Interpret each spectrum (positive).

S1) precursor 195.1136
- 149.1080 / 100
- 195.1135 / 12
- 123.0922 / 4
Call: Likely formula C10H14N2O2 ([M+H]+, ion C10H15N2O2+). Confidence 0.91. Observed at 5.9 min.
Candidates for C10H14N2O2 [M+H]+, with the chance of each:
CC1C=CC2=C(N1)NC(C(=O)O)CC2 (0.04)
2-(2-pyridin-3-ylethylamino)propanoic acid, CC(NCCc1cccnc1)C(=O)O (0.03)
3-ethyl-4-(1H-imidazol-5-ylmethyl)oxolan-2-one, CCC1C(=O)OCC1Cc1cnc[nH]1 (0.03)
2-(4,5,6,7-tetrahydroindazol-1-yl)propanoic acid, CC(C(=O)O)n1ncc2c1CCCC2 (0.03)
something else (0.87)

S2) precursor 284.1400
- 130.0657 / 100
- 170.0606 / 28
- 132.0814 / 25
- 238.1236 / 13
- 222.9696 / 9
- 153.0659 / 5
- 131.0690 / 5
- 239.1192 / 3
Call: Formula C16H17N3O2, ion [M+H]+. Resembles cyclo(L-Trp-L-Pro) (N12CCCC1C(=O)NC(Cc1c[nH]c3ccccc13)C2=O) but not peak for peak; possibly an isomer. Belongs to Organic acids and derivatives > Carboxylic acids and derivatives. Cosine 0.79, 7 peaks. Observed at 8.1 min.

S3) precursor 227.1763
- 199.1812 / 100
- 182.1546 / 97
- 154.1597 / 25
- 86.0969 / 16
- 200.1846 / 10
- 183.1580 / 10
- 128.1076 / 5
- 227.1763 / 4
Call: Likely formula C12H22N2O2 ([M+H]+, ion C12H23N2O2+). Likely class: Carboxylic acids and derivatives. Confidence 0.99. Observed at 10.1 min.
Candidates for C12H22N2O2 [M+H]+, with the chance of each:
Cyclo(L-leucyl-leucyl), CC(C)CC1NC(=O)C(CC(C)C)NC1=O (0.28)
Cyclo-(Leu-Ile), CCC(C)C1N=C(O)C(CC(C)C)N=C1O (0.14)
cyclo(L-isoleucyl-isoleucyl), CCC(C)C1NC(=O)C(C(C)CC)NC1=O (0.07)
something else (0.51)

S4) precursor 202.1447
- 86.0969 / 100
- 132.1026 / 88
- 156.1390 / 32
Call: Likely formula C10H19NO3 ([M+H]+, ion C10H20NO3+). Likely class: Carboxylic acids and derivatives. Confidence 0.98. Observed at 10.2 min.

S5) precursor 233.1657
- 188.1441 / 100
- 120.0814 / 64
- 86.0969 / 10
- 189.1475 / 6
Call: Composition C14H21N2O+; not identified further. Likely class: Carboxylic acids and derivatives. Confidence 0.99. Observed at 10.9 min.

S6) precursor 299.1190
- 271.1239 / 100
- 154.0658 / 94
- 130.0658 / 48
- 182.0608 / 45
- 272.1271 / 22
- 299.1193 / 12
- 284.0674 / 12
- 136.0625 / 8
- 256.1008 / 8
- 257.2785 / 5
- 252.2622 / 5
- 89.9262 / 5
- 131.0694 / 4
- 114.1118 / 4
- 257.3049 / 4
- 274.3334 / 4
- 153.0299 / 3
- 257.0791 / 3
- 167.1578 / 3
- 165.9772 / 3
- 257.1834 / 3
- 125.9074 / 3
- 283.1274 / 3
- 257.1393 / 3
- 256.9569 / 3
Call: Composition C20H15N2O+; not identified further. Confidence 0.93. Observed at 11.4 min.

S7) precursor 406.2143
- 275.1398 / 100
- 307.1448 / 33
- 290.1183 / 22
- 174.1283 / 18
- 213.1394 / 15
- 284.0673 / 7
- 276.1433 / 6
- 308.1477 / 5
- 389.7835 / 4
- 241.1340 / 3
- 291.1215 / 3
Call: Peaks explained: 307.1448 C19H19N2O2+, 290.1183 C19H16NO2+, 275.1398 C15H19N2O3+, 174.1283 C12H16N+. Likely formula C24H27N3O3 ([M+H]+, ion C24H28N3O3+). Confidence 0.93. Observed at 14.7 min.
Candidates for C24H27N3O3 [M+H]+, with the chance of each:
CC(C)C(NC(=O)C1Cc2c([nH]c3ccccc23)C(Cc2ccccc2)N1)C(=O)O (in silico) (0.16)
CC(C)C1NC(C(=O)NC(Cc2ccccc2)C(=O)O)Cc2c1[nH]c1ccccc21 (in silico) (0.03)
something else (0.81)

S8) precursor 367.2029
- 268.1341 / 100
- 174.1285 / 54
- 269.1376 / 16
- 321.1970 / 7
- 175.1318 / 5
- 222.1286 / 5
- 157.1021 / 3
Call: Main product ions: 321.1970 C21H25N2O+, 268.1341 C17H18NO2+, 174.1285 C12H16N+. Likely formula C22H26N2O3 ([M+H]+, ion C22H27N2O3+). Likely class: Carboxylic acids and derivatives. Confidence 0.98. Observed at 16.2 min.
Candidates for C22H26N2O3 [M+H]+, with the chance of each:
O=C(O)C(Cc1ccccc1)NC(Cc1ccccc1)C(=O)N1CCCC1 (in silico) (0.11)
CC(C)C(N)C(=O)N1Cc2ccccc2CC1C(=O)OCc1ccccc1 (0.05)
something else (0.84)

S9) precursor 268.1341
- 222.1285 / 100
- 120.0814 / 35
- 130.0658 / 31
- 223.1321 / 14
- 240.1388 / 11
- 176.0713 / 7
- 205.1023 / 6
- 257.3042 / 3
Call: Main product ions: 240.1388 C16H18NO+, 222.1285 C16H16N+, 205.1023 C16H13+, 176.0713 C10H10NO2+, 130.0658 C9H8N+, 120.0814 C8H10N+. Tentative composition C17H18NO2+. Confidence 0.90. Observed at 16.2 min.

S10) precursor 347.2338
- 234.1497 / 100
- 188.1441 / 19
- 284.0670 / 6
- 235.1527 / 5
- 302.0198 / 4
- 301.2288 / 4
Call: Likely formula C20H30N2O3 ([M+H]+, ion C20H31N2O3+). Likely class: Carboxylic acids and derivatives. Confidence 0.96. Observed at 17.1 min.
Candidates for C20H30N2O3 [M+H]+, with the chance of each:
CC(C)CC(NC(Cc1ccccc1)C(=O)N1CCCCC1)C(=O)O (in silico) (0.11)
something else (0.89)

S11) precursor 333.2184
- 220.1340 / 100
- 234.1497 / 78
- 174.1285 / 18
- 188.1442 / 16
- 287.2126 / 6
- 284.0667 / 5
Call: Likely formula C19H28N2O3 ([M+H]+, ion C19H29N2O3+). Likely class: Carboxylic acids and derivatives. Confidence 0.80. Observed at 17.7 min.

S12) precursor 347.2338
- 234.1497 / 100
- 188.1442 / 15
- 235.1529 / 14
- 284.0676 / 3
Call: Main product ions: 234.1497 C14H20NO2+, 188.1442 C13H18N+. Likely formula C20H30N2O3 ([M+H]+, ion C20H31N2O3+). Likely class: Carboxylic acids and derivatives. Confidence 0.97. Observed at 18.4 min.
Candidates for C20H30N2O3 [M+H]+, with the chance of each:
CC(C)CC(NC(Cc1ccccc1)C(=O)N1CCCCC1)C(=O)O (in silico) (0.11)
something else (0.89)

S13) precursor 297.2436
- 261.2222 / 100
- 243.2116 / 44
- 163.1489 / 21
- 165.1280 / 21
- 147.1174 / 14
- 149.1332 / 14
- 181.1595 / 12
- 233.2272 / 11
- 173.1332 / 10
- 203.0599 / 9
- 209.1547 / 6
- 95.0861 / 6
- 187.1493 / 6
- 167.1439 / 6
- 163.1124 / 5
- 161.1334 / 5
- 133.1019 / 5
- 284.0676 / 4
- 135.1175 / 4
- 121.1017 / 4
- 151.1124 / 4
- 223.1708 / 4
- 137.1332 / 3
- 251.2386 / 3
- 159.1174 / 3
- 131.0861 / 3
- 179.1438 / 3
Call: Peaks explained: 261.2222 C18H29O+, 243.2116 C18H27+, 163.1489 C12H19+. Composition C18H33O3+; not identified further. Confidence 1.00. Observed at 19.0 min.

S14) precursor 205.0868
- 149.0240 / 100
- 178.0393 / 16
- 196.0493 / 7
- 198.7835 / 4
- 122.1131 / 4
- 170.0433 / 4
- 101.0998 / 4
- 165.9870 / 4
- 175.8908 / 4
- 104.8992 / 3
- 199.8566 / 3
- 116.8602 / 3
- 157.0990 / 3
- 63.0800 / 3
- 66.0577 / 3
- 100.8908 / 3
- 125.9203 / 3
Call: Composition C12H13O3+; not identified further. Confidence 0.94. Observed at 24.3 min.

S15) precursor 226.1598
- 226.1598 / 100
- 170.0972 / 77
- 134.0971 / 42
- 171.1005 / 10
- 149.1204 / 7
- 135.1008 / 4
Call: Composition C16H20N+; not identified further. Likely class: Benzene and substituted derivatives. Confidence 1.00. Observed at 25.7 min.

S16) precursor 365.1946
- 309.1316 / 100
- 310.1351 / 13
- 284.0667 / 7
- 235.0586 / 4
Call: Fragments: 309.1316 C14H22NaO6+, 235.0586 C10H12NaO5+. Likely formula C18H30O6 ([M+Na]+, ion C18H30NaO6+). Confidence 0.95. Observed at 26.7 min.
Candidates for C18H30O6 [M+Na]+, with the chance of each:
tributyl (Z)-prop-1-ene-1,2,3-tricarboxylate, CCCCOC(=O)C=C(CC(=O)OCCCC)C(=O)OCCCC (0.32)
tris(2-methylpropyl) (E)-prop-1-ene-1,2,3-tricarboxylate, CC(C)COC(=O)C=C(CC(=O)OCC(C)C)C(=O)OCC(C)C (0.08)
tributyl cyclopropane-1,2,3-tricarboxylate, CCCCOC(=O)C1C(C(=O)OCCCC)C1C(=O)OCCCC (0.07)
tris(2-methylpropyl) cyclopropane-1,2,3-tricarboxylate, CC(C)COC(=O)C1C(C(=O)OCC(C)C)C1C(=O)OCC(C)C (0.03)
something else (0.50)

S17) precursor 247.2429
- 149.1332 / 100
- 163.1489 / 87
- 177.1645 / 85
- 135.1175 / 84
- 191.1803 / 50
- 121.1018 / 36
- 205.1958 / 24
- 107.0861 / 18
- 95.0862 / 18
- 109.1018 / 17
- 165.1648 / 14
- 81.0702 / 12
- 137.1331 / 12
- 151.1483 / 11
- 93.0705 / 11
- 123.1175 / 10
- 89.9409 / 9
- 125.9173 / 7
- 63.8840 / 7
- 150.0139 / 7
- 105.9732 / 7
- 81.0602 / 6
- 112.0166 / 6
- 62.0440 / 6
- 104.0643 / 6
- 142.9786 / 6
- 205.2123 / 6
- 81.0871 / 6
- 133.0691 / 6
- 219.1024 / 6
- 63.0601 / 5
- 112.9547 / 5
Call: Composition C18H31+; not identified further. May be an in-source fragment. Confidence 1.00. Observed at 30.0 min.

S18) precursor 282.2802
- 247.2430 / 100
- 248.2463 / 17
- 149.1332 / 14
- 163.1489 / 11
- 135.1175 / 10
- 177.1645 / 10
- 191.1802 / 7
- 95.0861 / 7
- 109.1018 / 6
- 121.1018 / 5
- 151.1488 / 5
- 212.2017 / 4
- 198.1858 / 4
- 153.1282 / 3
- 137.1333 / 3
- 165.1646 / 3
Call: Peaks explained: 247.2430 C18H31+, 149.1332 C11H17+, 135.1175 C10H15+, 95.0861 C7H11+. Composition C18H36NO+; not identified further. Likely class: Fatty Acyls. Confidence 1.00. Observed at 30.1 min.

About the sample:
Study organism: Actinobacteria
Preparation in this study: Bacterial isolates cultured, extracted, and analysed by LC-MS on a Thermo Exactive mass spectrometer with Dionex UltiMate 3000 U-HPLC.
Dataset: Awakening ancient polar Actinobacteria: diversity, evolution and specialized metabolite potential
